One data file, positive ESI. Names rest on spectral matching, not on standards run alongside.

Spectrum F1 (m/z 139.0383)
139.037:100[C7H7O3+ precursor] 128.032:4 126.957:5 121.027:48[C7H5O2+ loss of H2O] 96.052:8 95.048:53[C6H7O+ loss of CO2]
94.941:5 88.023:7
-> Ion C7H7O3+, likely [M+H]+ of C7H6O3; structure open. RT 1.2 min.

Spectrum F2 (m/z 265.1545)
263.141:9 263.095:8 227.096:6 219.141:8 217.088:6 207.059:6
163.100:7 134.053:7 122.060:7[C7H8NO+ loss of C7H13NO2] 121.082:14 120.080:100[C8H10N+ loss of C6H11NO3] 107.051:8
104.053:6 103.054:12[C8H7+ loss of C6H14N2O3]
-> Ion C14H21N2O3+, likely [M+H]+ of C14H20N2O3; structure open. RT 1.6 min.
Ranked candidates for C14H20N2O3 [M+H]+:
Phenylalanylvaline, CC(C)C(NC(=O)C(N)Cc1ccccc1)C(=O)O: 0.21
other: 0.79

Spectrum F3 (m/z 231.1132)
231.113:74[C13H15N2O2+ precursor] 225.092:7 214.087:38 188.071:20[C11H10NO2+ loss of C2H5N] 188.041:8 184.118:7
174.061:7 168.097:9 168.080:14[C12H10N+ loss of CH5NO2] 159.096:17 158.096:100[C11H12N+ loss of C2H3NO2] 154.072:6
142.070:11 84.078:6
-> Composition C13H15N2O2+; not identified further. RT 1.7 min.
Ranked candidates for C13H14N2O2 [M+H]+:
Tetrahydroharman-3-carboxylic acid, CC1NC(C(=O)O)Cc2c1[nH]c1ccccc21: 0.29
other: 0.71

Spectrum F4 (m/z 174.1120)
174.113:13[C8H16NO3+ precursor] 165.096:3 156.102:12[C8H14NO2+ loss of H2O] 151.934:3 146.057:3 144.100:2
144.039:5 133.104:3 132.101:53[C6H14NO2+ loss of C2H2O] 130.066:4 129.110:12 128.106:100[C7H14NO+ loss of CH2O2]
87.101:5 86.096:67[C5H12N+ loss of C3H4O3]
-> [M+H]+ of N-acetyl-l-leucine (C8H15NO3); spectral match. CC(=O)NC(CC(C)C)C(=O)O Isomers are not excluded. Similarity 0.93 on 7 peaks. RT 2.3 min.

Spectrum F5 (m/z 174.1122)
174.111:6[C8H16NO3+ precursor] 156.099:6 151.107:3 151.015:4 150.990:3 146.059:4
134.109:2 132.099:23 129.107:3 128.106:100[C7H14NO+ loss of CH2O2] 117.055:2 111.059:2
87.098:3 86.095:60
-> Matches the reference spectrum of N-acetyl-l-leucine. Formula C8H15NO3, ion [M+H]+, structure CC(=O)NC(CC(C)C)C(=O)O. The isomer N-Acetyl-D-allo-isoleucine (CCC(C)C(NC(C)=O)C(=O)O) fits about as well. Class: Organic acids and derivatives / Carboxylic acids and derivatives. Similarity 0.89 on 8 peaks. RT 2.3 min.

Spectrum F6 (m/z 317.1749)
317.179:38 299.164:63[C19H23O3+ loss of H2O] 281.156:46 257.153:55[C17H21O2+ loss of C2H4O2] 239.140:38 221.135:39
213.126:39[C15H17O+ loss of C4H8O3] 211.147:46[C16H19+ loss of C3H6O4] 197.132:51[C15H17+ loss of C4H8O4] 195.117:61 185.134:41 171.116:71[C13H15+ loss of C6H10O4]
169.100:100[C13H13+ loss of C6H12O4] 143.084:44
-> Composition C19H25O4+; not identified further. RT 2.7 min.
Ranked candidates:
CC1C=Cc2cc(CO)ccc2C1CCC(O)CC(O)CC(=O)O as [M+H-H2O]+: 0.06
Cc1ccc2c(c1C=CC1CC(O)CC(=O)O1)C(O)CC(C)C2 as [M+H]+ (in silico): 0.03
Cc1ccc2c(c1)C=CC(CO)C2CCC1CC(O)CC(=O)O1 as [M+H]+: 0.03
other: 0.88

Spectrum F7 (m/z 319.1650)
319.166:17[C17H23N2O4+ precursor] 301.154:62[C17H21N2O3+ loss of H2O] 299.137:33 291.169:24[C16H23N2O3+ loss of CO] 290.159:14 289.156:38
273.159:24[C16H21N2O2+ loss of CH2O2] 271.142:24[C16H19N2O2+ loss of CH4O2] 257.127:26[C15H17N2O2+ loss of C2H6O2] 229.132:41[C14H17N2O+ loss of C3H6O3] 194.080:100[C10H12NO3+ loss of C7H11NO] 167.086:20
166.085:80[C9H12NO2+ loss of C8H11NO2] 148.075:49[C9H10NO+ loss of C8H13NO3]
-> Ion C17H23N2O4+, likely [M+H]+ of C17H22N2O4; structure open. RT 2.8 min.
Ranked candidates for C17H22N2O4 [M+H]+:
CCc1c(Cc2[nH]c(C(=O)O)c(C)c2CC)[nH]c(C(=O)O)c1C: 0.14
other: 0.86

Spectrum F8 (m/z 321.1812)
321.182:25[C17H25N2O4+ precursor] 304.172:13 303.171:39 293.186:27[C16H25N2O3+ loss of CO] 276.179:8 275.175:28[C16H23N2O2+ loss of CH2O2]
261.162:10 196.097:50 178.086:39[C10H12NO2+ loss of C7H13NO2] 168.101:100[C9H14NO2+ loss of C8H11NO2] 150.091:27[C9H12NO+ loss of C8H13NO3] 136.076:19[C8H10NO+ loss of C9H15NO3]
126.090:20[C7H12NO+ loss of C10H13NO3] 108.080:20[C7H10N+]
-> Ion C17H25N2O4+, likely [M+H]+ of C17H24N2O4; structure open. RT 2.8 min.

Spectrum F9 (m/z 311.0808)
311.081:100[C12H15N4O4S+ precursor] 245.104:5 218.024:7 173.057:6[C9H7N3O+•] 156.076:63[C6H10N3O2+ loss of C6H5NO2S] 156.011:39[C6H6NO2S+ loss of C6H9N3O2]
154.060:11[C6H8N3O2+ loss of C6H7NO2S] 141.053:4[C7H9O3+ loss of C5H6N4OS] 139.045:3 127.051:3 109.045:4 108.044:15[C6H6NO+]
92.049:11[C6H6N+] 80.050:4[C5H6N+]
-> C12H14N4O4S, [M+H]+: Sulfadimethoxine or an isomer (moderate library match). COc1cc(NS(=O)(=O)c2ccc(N)cc2)nc(OC)n1 Alternative with the same formula: Sulfadoxine (COc1ncnc(NS(=O)(=O)c2ccc(N)cc2)c1OC). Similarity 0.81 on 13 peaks. RT 2.8 min.

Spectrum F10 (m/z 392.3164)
392.315:100[C24H42NO3+ precursor] 373.234:8 358.285:15[C24H38O2+•] 357.278:91[C24H37O2+ loss of H2O + NH3] 339.267:11[C24H35O+ loss of 2 H2O + NH3] 311.277:8
247.168:6[C16H23O2+ loss of C8H19NO] 221.146:5 215.183:10 195.121:5 189.162:12[C14H21+] 162.140:5
133.100:6[C10H13+] 109.100:5
-> Composition C24H42NO3+; not identified further. Likely class: Steroids and steroid derivatives. RT 3.0 min.

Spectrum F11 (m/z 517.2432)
517.240:32[C28H37O9+ precursor] 457.221:36[C26H33O7+ loss of C2H4O2] 439.210:82[C26H31O6+ loss of C2H6O3] 421.201:63[C26H29O5+ loss of C2H8O4] 415.211:30[C24H31O6+ loss of C4H6O3] 403.190:33[C26H27O4+ loss of C2H10O5]
397.201:67[C24H29O5+ loss of C4H8O4] 379.189:84[C24H27O4+ loss of C4H10O5] 375.194:41[C25H27O3+ loss of C3H10O6] 351.195:66[C23H27O3+ loss of C5H10O6] 283.131:33[C18H19O3+] 245.117:100[C15H17O3+]
185.096:66[C13H13O+] 95.048:52[C6H7O+]
-> Ion C28H37O9+, likely [M+H]+ of C28H36O9; structure open. RT 3.2 min.

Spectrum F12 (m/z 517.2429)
517.242:46[C28H37O9+ precursor] 457.219:36[C26H33O7+ loss of C2H4O2] 439.209:56[C26H31O6+ loss of C2H6O3] 421.201:47[C26H29O5+ loss of C2H8O4] 415.205:30 403.188:38[C26H27O4+ loss of C2H10O5]
397.200:64[C24H29O5+ loss of C4H8O4] 379.190:63[C24H27O4+ loss of C4H10O5] 361.180:27 351.194:58[C23H27O3+ loss of C5H10O6] 333.184:25[C23H25O2+ loss of C5H12O7] 245.115:100[C15H17O3+]
185.094:47 95.049:25[C6H7O+]
-> Ion C28H37O9+, likely [M+H]+ of C28H36O9; structure open. RT 3.3 min.

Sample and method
Sample origin: Homo sapiens
MS platform: maXis
Clinical group: healthy
Extract: methanol-water (1:1)
Method: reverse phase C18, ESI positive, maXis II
Material: feces
Project: twin study
MassIVE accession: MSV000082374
